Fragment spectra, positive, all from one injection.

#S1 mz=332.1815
(60.0449;1.3),
(69.0703;2.2),
(70.0656;4.5) [C4H8N+],
(72.0812;17.9) [C4H10N+],
(84.0446;4.3) [C4H6NO+],
(84.0809;2.0),
(85.0285;2.6),
(86.0966;100.0) [C5H12N+],
(90.0553;1.6),
(102.0551;15.7) [C4H8NO2+],
(118.0865;2.9),
(127.0867;3.1),
(128.0707;1.4),
(129.1024;2.7),
(132.1021;12.9) [C6H14NO2+],
(142.0864;2.5),
(145.0498;1.4),
(155.0818;13.7) [C7H11N2O2+ loss of C7H15NO4],
(157.1339;2.8),
(169.0971;2.6),
(173.0923;30.8) [C7H13N2O3+ loss of C7H13NO3],
(183.0766;1.4),
(185.1655;3.4),
(187.1080;28.0) [C8H15N2O3+ loss of C6H11NO3],
(187.1442;1.4),
(197.1293;3.4),
(199.1807;37.1) [C11H23N2O+ loss of C3H3NO5],
(201.0872;20.6) [C8H13N2O4+ loss of C6H13NO2],
(201.1232;2.7),
(213.1597;1.6),
(215.1031;6.6) [C9H15N2O4+ loss of C5H11NO2],
(215.1395;1.5),
(219.1342;4.9) [C9H19N2O4+ loss of C5H7NO2],
(227.1757;13.1) [C12H23N2O2+ loss of C2H3NO4],
(243.1344;3.9),
(314.2086;2.3)
Annotation?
Likely formula C14H25N3O6 ([M+H]+, ion C14H26N3O6+). Estimated probability 0.98. It comes off at 2.0 min.
Ranked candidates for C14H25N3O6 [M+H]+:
  15% Asp-Val-Val, CC(C)C(NC(=O)C(NC(=O)C(N)CC(=O)O)C(C)C)C(=O)O
  85% none of these

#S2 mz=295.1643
(70.0655;3.0) [C4H8N+],
(72.0812;2.4) [C4H10N+],
(84.0445;1.1) [C4H6NO+],
(84.0809;1.4) [C5H10N+],
(86.0966;12.1) [C5H12N+],
(91.0545;2.9) [C7H7+],
(97.0285;1.1),
(102.0552;2.3),
(110.0714;1.2),
(115.0390;1.0),
(119.0494;4.7) [C8H7O+ loss of C7H16N2O3],
(120.0809;10.2) [C8H10N+ loss of C7H13NO4],
(121.0649;2.7) [C8H9O+ loss of C7H14N2O3],
(129.1023;1.1) [C6H13N2O+ loss of C9H10O3],
(132.1020;1.8) [C6H14NO2+ loss of C9H9NO2],
(136.0759;100.0) [C8H10NO+ loss of C7H13NO3],
(166.0867;1.8) [C9H12NO2+ loss of C6H11NO2],
(231.1126;1.1),
(249.1605;1.4) [C14H21N2O2+ loss of CH2O2],
(295.1652;5.6) [C15H23N2O4+ (precursor)]
What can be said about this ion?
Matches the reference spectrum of H-Tyr-Leu-OH. Formula C15H22N2O4, ion [M+H]+, structure CC(C)CC(NC(=O)C(N)Cc1ccc(O)cc1)C(=O)O. Alternative with the same formula: H-Tyr-Ile-OH (CCC(C)C(NC(=O)C(N)Cc1ccc(O)cc1)C(=O)O). Belongs to Carboxylic acids and derivatives. It comes off at 2.9 min.

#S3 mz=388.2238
(68.0498;3.1),
(70.0655;31.5) [C4H8N+],
(72.0811;11.5) [C4H10N+],
(84.0444;5.3) [C4H6NO+],
(84.0810;50.2) [C5H10N+],
(86.0602;18.0) [C4H8NO+],
(86.0966;13.1) [C5H12N+],
(101.1071;2.9),
(102.0547;2.9),
(110.0711;5.8) [C5H8N3+],
(127.0862;3.5),
(128.0707;3.3),
(129.1024;100.0) [C6H13N2O+],
(130.0498;2.9),
(130.0864;6.8) [C6H12NO2+],
(143.0817;9.5) [C6H11N2O2+],
(145.0973;10.3) [C6H13N2O2+],
(147.0764;3.4),
(147.1128;10.9) [C6H15N2O2+],
(155.0812;6.4) [C7H11N2O2+],
(163.1077;2.9),
(171.0767;11.7) [C7H11N2O3+],
(175.1187;5.0),
(186.1239;15.1) [C8H16N3O2+],
(197.1031;4.5),
(197.1640;3.2),
(218.1508;7.7) [C9H20N3O3+ loss of C12H10O],
(226.1183;2.8),
(242.1133;3.6),
(242.1496;5.6) [C11H20N3O3+ loss of C10H10O],
(242.1869;2.7),
(260.1608;2.9),
(275.1710;6.6),
(299.1711;4.5),
(370.2097;4.0),
(388.2217;53.6) [C21H30N3O4+ (precursor)]
Which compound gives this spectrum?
Level 4: C21H29N3O4 | [M+H]+. It comes off at 1.0 min.

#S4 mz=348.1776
(56.0501;5.9) [C3H6N+],
(70.0655;21.9) [C4H8N+],
(72.0812;10.4) [C4H10N+],
(74.0604;43.4) [C3H8NO+],
(84.0447;10.7) [C4H6NO+],
(86.0966;78.7) [C5H12N+],
(88.0394;12.5) [C3H6NO2+],
(100.0758;4.7) [C5H10NO+],
(101.0711;11.5) [C4H9N2O+],
(111.0555;5.6) [C5H7N2O+],
(116.0708;44.9) [C5H10NO2+],
(126.0551;24.8) [C6H8NO2+],
(129.0659;25.7) [C5H9N2O2+],
(132.1021;47.1) [C6H14NO2+],
(136.0619;23.3),
(144.0657;79.3) [C6H10NO3+],
(145.0976;7.7) [C6H13N2O2+],
(153.0658;8.1) [C7H9N2O2+ loss of C7H17NO5],
(154.0500;6.8) [C7H8NO3+ loss of C7H18N2O4],
(157.0974;33.3) [C7H13N2O2+ loss of C7H13NO5],
(171.0768;43.8) [C7H11N2O3+ loss of C7H15NO4],
(173.1287;5.2) [C8H17N2O2+ loss of C6H9NO5],
(188.0707;7.1) [C11H10NO2+ loss of C3H16N2O5],
(189.0872;100.0) [C7H13N2O4+ loss of C7H13NO3],
(197.1282;6.6) [C10H17N2O2+ loss of C4H9NO5],
(199.0712;12.1) [C8H11N2O4+ loss of C6H15NO3],
(201.1236;23.9) [C9H17N2O3+ loss of C5H9NO4],
(205.1006;26.0),
(217.0822;85.4) [C8H13N2O5+ loss of C6H13NO2],
(229.1190;4.2) [C10H17N2O4+ loss of C4H9NO3],
(233.0956;7.8),
(233.1492;7.6) [C10H21N2O4+ loss of C4H5NO3],
(243.1344;5.5) [C11H19N2O4+ loss of C3H7NO3],
(247.1294;9.9) [C10H19N2O5+ loss of C4H7NO2],
(284.1610;10.2) [C13H22N3O4+ loss of CH2O2 + H2O],
(330.1640;10.7)
Annotation?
Likely formula C14H25N3O7 ([M+H]+, ion C14H26N3O7+). Estimated probability 0.98. It comes off at 2.0 min.
Ranked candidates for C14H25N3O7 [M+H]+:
  10% Asp-Thr-Leu, CC(C)CC(NC(=O)C(NC(=O)C(N)CC(=O)O)C(C)O)C(=O)O
  8% Asp-Thr-Ile, CCC(C)C(NC(=O)C(NC(=O)C(N)CC(=O)O)C(C)O)C(=O)O
  82% none of these

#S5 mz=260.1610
(56.0501;1.1) [C3H6N+],
(69.0702;2.1) [C5H9+ loss of C6H13N3O4],
(70.0655;4.3) [C4H8N+ loss of C7H14N2O4],
(72.0810;1.6) [C4H10N+ loss of C7H12N2O4],
(75.0556;12.1) [C2H7N2O+ loss of C9H15NO3],
(83.0606;6.2),
(84.0446;10.6) [C4H6NO+ loss of C7H16N2O3],
(84.0810;9.9) [C5H10N+ loss of C6H12N2O4],
(85.0479;1.6),
(86.0966;69.1) [C5H12N+ loss of C6H10N2O4],
(90.0551;2.4),
(101.0711;2.9),
(110.0714;1.5) [C5H8N3+ loss of C6H14O4],
(120.0808;1.2) [C8H10N+ loss of C3H12N2O4],
(129.0660;2.7),
(129.1023;5.5) [C6H13N2O+ loss of C5H9NO3],
(130.0499;3.5) [C5H8NO3+ loss of C6H14N2O],
(130.0863;1.3) [C6H12NO2+ loss of C5H10N2O2],
(132.1021;8.8) [C6H14NO2+ loss of C5H8N2O2],
(143.1180;100.0) [C7H15N2O+ loss of C4H7NO3],
(147.0765;7.7),
(147.1128;1.6) [C6H15N2O2+ loss of C5H7NO2],
(157.1338;6.3) [C8H17N2O+ loss of C3H5NO3],
(171.1130;20.4) [C8H15N2O2+ loss of C3H7NO2],
(185.1289;1.8),
(189.1234;1.2) [C8H17N2O3+ loss of C3H5NO],
(196.1447;3.3),
(197.1286;9.6) [C10H17N2O2+ loss of CH5NO2],
(242.1501;18.6) [C11H20N3O3+ loss of H2O],
(243.1344;8.6) [C11H19N2O4+ loss of NH3],
(243.1707;1.2),
(260.1622;2.9) [C11H22N3O4+ (precursor)]
What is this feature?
Level 3: related to the [M+H]+ ion of Gly-Ile, CCC(C)C(NC(=O)CN)C(=O)O, with +C3H5NO (+71.0371 Da). 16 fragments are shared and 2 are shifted. That gives C11H21N3O4 ([M+H]+). The link is tentative. It comes off at 1.5 min.

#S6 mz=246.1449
(69.0703;21.7) [C5H9+ loss of C5H11N3O4],
(70.0291;6.6) [C3H4NO+ loss of C7H16N2O3],
(70.0655;6.0) [C4H8N+ loss of C6H12N2O4],
(72.0811;4.3) [C4H10N+ loss of C6H10N2O4],
(84.0809;9.9) [C5H10N+ loss of C5H10N2O4],
(85.0398;7.7) [C3H5N2O+ loss of C7H15NO3],
(86.0966;71.9) [C5H12N+ loss of C5H8N2O4],
(87.0554;60.8) [C3H7N2O+ loss of C7H13NO3],
(87.0998;3.9),
(98.0238;9.3) [C4H4NO2+ loss of C6H16N2O2],
(110.0238;21.7) [C5H4NO2+ loss of C5H16N2O2],
(113.1074;9.6) [C6H13N2+ loss of C4H7NO4],
(115.0502;2.9),
(120.0811;4.2) [C8H10N+ loss of C2H10N2O4],
(124.0394;7.6) [C6H6NO2+ loss of C4H14N2O2],
(129.1024;7.7) [C6H13N2O+ loss of C4H7NO3],
(132.1021;29.0) [C6H14NO2+ loss of C4H6N2O2],
(133.0610;2.2),
(138.0916;2.3),
(141.1023;65.6) [C7H13N2O+ loss of C3H7NO3],
(143.1180;26.5) [C7H15N2O+ loss of C3H5NO3],
(155.1179;10.0) [C8H15N2O+ loss of C2H5NO3],
(166.0865;100.0) [C9H12NO2+ loss of CH8N2O2],
(169.0972;9.9) [C8H13N2O2+ loss of C2H7NO2],
(171.1125;5.1) [C8H15N2O2+ loss of C2H5NO2],
(181.0603;3.0),
(182.1011;7.2),
(183.1130;15.9) [C9H15N2O2+ loss of CH5NO2],
(187.1079;65.2) [C8H15N2O3+ loss of C2H5NO],
(200.1396;33.3) [C9H18N3O2+ loss of CH2O2],
(201.1240;3.0),
(211.1080;10.0) [C10H15N2O3+ loss of H2O + NH3],
(212.0919;99.8),
(228.1346;6.6) [C10H18N3O3+ loss of H2O],
(229.1186;46.0) [C10H17N2O4+ loss of NH3],
(246.1448;10.8) [C10H20N3O4+ (precursor)]
Which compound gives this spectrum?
Likely formula C10H19N3O4 ([M+H]+, ion C10H20N3O4+). Likely class: Carboxylic acids and derivatives. Estimated probability 0.99. It comes off at 1.6 min.
Ranked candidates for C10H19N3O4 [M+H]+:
  18% Asparaginyl-Isoleucine, CCC(C)C(NC(=O)C(N)CC(N)=O)C(=O)O
  4% Asn-Leu, CC(C)CC(NC(=O)C(N)CC(N)=O)C(=O)O
  78% none of these

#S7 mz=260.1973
(56.0500;2.5),
(69.0703;3.1),
(70.0655;11.0) [C4H8N+ loss of C8H18N2O3],
(72.0811;11.2) [C4H10N+ loss of C8H16N2O3],
(75.0556;5.7) [C2H7N2O+ loss of C10H19NO2],
(83.0605;3.4),
(84.0446;8.9) [C4H6NO+ loss of C8H20N2O2],
(84.0810;82.8) [C5H10N+ loss of C7H16N2O3],
(86.0603;2.9),
(86.0966;100.0) [C5H12N+ loss of C7H14N2O3],
(101.0710;12.8) [C4H9N2O+ loss of C8H17NO2],
(101.1074;3.9),
(110.0714;1.9),
(115.0866;2.3),
(116.0707;3.1),
(120.0809;3.2),
(127.0867;3.0),
(129.0660;7.8) [C5H9N2O2+ loss of C7H17NO],
(129.1023;35.8) [C6H13N2O+ loss of C6H13NO2],
(130.0500;21.2) [C5H8NO3+ loss of C7H18N2],
(130.0863;10.8) [C6H12NO2+ loss of C6H14N2O],
(132.1020;18.5) [C6H14NO2+ loss of C6H12N2O],
(143.1180;56.1) [C7H15N2O+ loss of C5H11NO2],
(147.0765;36.0) [C5H11N2O3+ loss of C7H15N],
(147.1128;20.0) [C6H15N2O2+ loss of C6H11NO],
(157.1337;10.9) [C8H17N2O+ loss of C4H9NO2],
(171.1129;11.6) [C8H15N2O2+ loss of C4H11NO],
(185.1285;2.8),
(189.1234;8.6) [C8H17N2O3+ loss of C4H9N],
(195.1132;2.0),
(197.1285;4.9) [C10H17N2O2+ loss of C2H9NO],
(242.1503;8.2),
(242.1863;1.9),
(243.1342;4.3),
(243.1705;9.6) [C12H23N2O3+ loss of NH3],
(260.1970;22.9) [C12H26N3O3+ (precursor)]
Annotation?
Likely formula C12H25N3O3 ([M+H]+, ion C12H26N3O3+). Likely class: Carboxylic acids and derivatives. Estimated probability 0.97. It comes off at 1.1 min.
Ranked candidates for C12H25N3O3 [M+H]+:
  13% leucyllysine, CC(C)CC(N)C(=O)NC(CCCCN)C(=O)O
  4% isoleucyl-lysine, CCC(C)C(N)C(=O)NC(CCCCN)C(=O)O
  83% none of these

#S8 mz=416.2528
(69.0703;3.0),
(70.0655;6.1) [C4H8N+],
(72.0812;4.2) [C4H10N+],
(75.0555;1.2),
(86.0966;100.0) [C5H12N+],
(87.0556;3.0),
(110.0714;2.4),
(129.1024;2.1),
(133.0609;26.0) [C4H9N2O3+],
(143.1181;13.0) [C7H15N2O+],
(171.1130;11.9) [C8H15N2O2+],
(223.1558;2.0),
(228.1362;1.1),
(229.1193;2.0),
(239.1761;3.8),
(246.1455;9.1) [C10H20N3O4+ loss of C8H14N2O2],
(251.1498;1.2),
(284.1964;4.1) [C14H26N3O3+ loss of C4H8N2O3],
(303.1671;1.6),
(399.2239;1.3),
(416.2499;2.5) [C18H34N5O6+ (precursor)]
What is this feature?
Likely formula C18H33N5O6 ([M+H]+, ion C18H34N5O6+). Estimated probability 0.96. It comes off at 3.6 min.

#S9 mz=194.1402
(55.0548;13.3) [C4H7+ loss of C5H9N5],
(60.0561;10.0),
(69.0703;9.4) [C5H9+ loss of C4H7N5],
(70.0655;34.6) [C4H8N+ loss of C5H8N4],
(71.0688;1.8),
(72.0811;100.0) [C4H10N+ loss of C5H6N4],
(73.0844;3.0),
(84.0810;10.3) [C5H10N+ loss of C4H6N4],
(86.0966;84.5) [C5H12N+ loss of C4H4N4],
(87.0999;2.9),
(97.0761;1.1),
(98.0601;1.1),
(112.0870;8.7) [C5H10N3+ loss of C4H6N2],
(115.0867;5.1),
(116.0707;4.6),
(118.0863;2.9),
(120.0809;1.3),
(126.1152;4.6),
(129.1023;4.2),
(130.0976;1.3),
(132.1021;3.5),
(138.0662;1.9),
(140.0819;1.5),
(142.0976;3.0),
(143.1179;1.3),
(148.0758;1.5),
(156.1134;1.6),
(157.1086;4.6),
(158.0927;5.4),
(169.1336;1.6),
(175.1191;30.4),
(176.1228;1.3),
(177.1389;1.3),
(185.1035;2.2)
Best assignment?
Formula C9H15N5 ([M+H]+), rings plus double bonds: 5. No structure assigned. It comes off at 1.1 min.

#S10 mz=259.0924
(56.0501;2.2),
(61.0111;1.7),
(69.0703;1.8),
(70.0292;1.8),
(70.0655;9.6) [C4H8N+ loss of C6H7NO6],
(72.0811;10.4) [C4H10N+ loss of C6H5NO6],
(74.0604;1.7),
(84.0446;72.8) [C4H6NO+ loss of C6H9NO5],
(84.0809;9.7) [C5H10N+ loss of C5H5NO6],
(86.0966;14.6) [C5H12N+ loss of C5H3NO6],
(102.0551;4.8) [C4H8NO2+ loss of C6H7NO4],
(110.0714;4.9),
(112.0871;1.6),
(113.0348;1.9),
(116.0707;3.3),
(120.0809;2.8),
(127.0860;1.7),
(129.0661;1.5),
(129.1023;7.1) [C6H13N2O+ loss of C4H2O5],
(130.0500;100.0) [C5H8NO3+ loss of C5H7NO3],
(132.1019;1.1),
(148.0605;9.1) [C5H10NO4+ loss of C5H5NO2],
(167.0817;1.6),
(169.0610;2.6),
(175.1195;1.9),
(185.1036;2.8),
(195.0766;3.8),
(213.0870;2.0),
(213.1236;1.3),
(223.0713;2.4),
(241.0822;10.0) [C10H13N2O5+ loss of H2O],
(259.0933;2.6) [C10H15N2O6+ (precursor)]
Best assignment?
Ion formula C10H15N2O6+; adduct and structure open. Likely class: Carboxylic acids and derivatives. Estimated probability 1.00. It comes off at 1.5 min.

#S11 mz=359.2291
(69.0704;1.5),
(70.0655;7.0) [C4H8N+],
(72.0811;2.1),
(75.0556;2.9),
(86.0966;100.0) [C5H12N+],
(87.0555;2.0),
(88.0395;1.1),
(116.0711;1.0),
(120.0807;1.1),
(129.1026;1.0),
(132.1021;7.5) [C6H14NO2+],
(134.0449;1.8),
(141.1023;3.8),
(143.1181;27.7) [C7H15N2O+],
(150.0583;1.2),
(155.1180;5.9) [C8H15N2O+],
(166.0871;1.4),
(171.1130;9.5) [C8H15N2O2+ loss of C8H16N2O3],
(183.1129;5.8) [C9H15N2O2+ loss of C7H16N2O3],
(189.1235;25.9) [C8H17N2O3+ loss of C8H14N2O2],
(200.1396;27.2) [C9H18N3O2+ loss of C7H13NO3],
(211.1075;2.1),
(212.0913;1.3),
(228.1347;12.5) [C10H18N3O3+ loss of C6H13NO2],
(229.1185;1.2),
(239.1761;1.0),
(246.1450;4.1) [C10H20N3O4+ loss of C6H11NO],
(284.1963;1.4),
(359.2304;1.4) [C16H31N4O5+ (precursor)]
Identity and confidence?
Likely formula C16H30N4O5 ([M+H]+, ion C16H31N4O5+). Likely class: Polypeptides. Estimated probability 0.97. It comes off at 4.5 min.

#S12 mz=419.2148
(70.0655;41.4) [C4H8N+],
(72.0811;89.0) [C4H10N+],
(74.0604;21.1) [C3H8NO+],
(84.0447;9.9) [C4H6NO+],
(84.0809;4.4) [C5H10N+],
(86.0603;4.9) [C4H8NO+],
(86.0966;100.0) [C5H12N+],
(102.0551;10.7) [C4H8NO2+],
(110.0713;10.1) [C5H8N3+],
(120.0811;15.5) [C8H10N+],
(121.0846;10.4),
(127.0867;4.4) [C6H11N2O+],
(129.1024;6.2) [C6H13N2O+],
(130.0497;4.5) [C5H8NO3+],
(143.1182;7.4) [C7H15N2O+],
(157.1338;9.6) [C8H17N2O+],
(159.0770;9.3) [C6H11N2O3+],
(159.1127;7.8) [C7H15N2O2+],
(166.0865;11.4) [C9H12NO2+],
(167.0905;10.9),
(169.0976;7.5) [C8H13N2O2+],
(173.0923;5.4) [C7H13N2O3+],
(173.1287;6.1) [C8H17N2O2+],
(177.0873;18.3) [C6H13N2O4+],
(187.0717;4.7) [C7H11N2O4+],
(187.1080;35.8) [C8H15N2O3+],
(187.1441;4.6) [C9H19N2O2+],
(197.1286;7.0) [C10H17N2O2+],
(201.1236;10.8) [C9H17N2O3+],
(205.1187;12.6) [C8H17N2O4+],
(215.1034;19.6) [C9H15N2O4+],
(215.1386;17.2) [C10H19N2O3+],
(217.0826;4.4) [C8H13N2O5+],
(219.1339;5.2) [C9H19N2O4+],
(229.1186;4.7) [C10H17N2O4+ loss of C7H14N2O4],
(272.1348;7.6) [C9H22NO8+ loss of C8H9N3]
Best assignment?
Likely formula C17H30N4O8 ([M+H]+, ion C17H31N4O8+). Estimated probability 0.93. It comes off at 1.6 min.

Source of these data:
Source given for the study: 818|Bacteroides thetaiotaomicron
MS platform: Q Exactive
Preparation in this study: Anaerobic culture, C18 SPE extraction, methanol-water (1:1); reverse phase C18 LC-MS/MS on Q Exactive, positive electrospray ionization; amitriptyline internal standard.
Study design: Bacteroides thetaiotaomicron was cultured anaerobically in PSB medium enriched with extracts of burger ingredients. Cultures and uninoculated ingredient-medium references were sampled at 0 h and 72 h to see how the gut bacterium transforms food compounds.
Time: 72 h
Treatment: Lettuce extract
Method: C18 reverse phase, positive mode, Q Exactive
Extract: C18 SPE, methanol-water (1:1)
Medium: PSB
Data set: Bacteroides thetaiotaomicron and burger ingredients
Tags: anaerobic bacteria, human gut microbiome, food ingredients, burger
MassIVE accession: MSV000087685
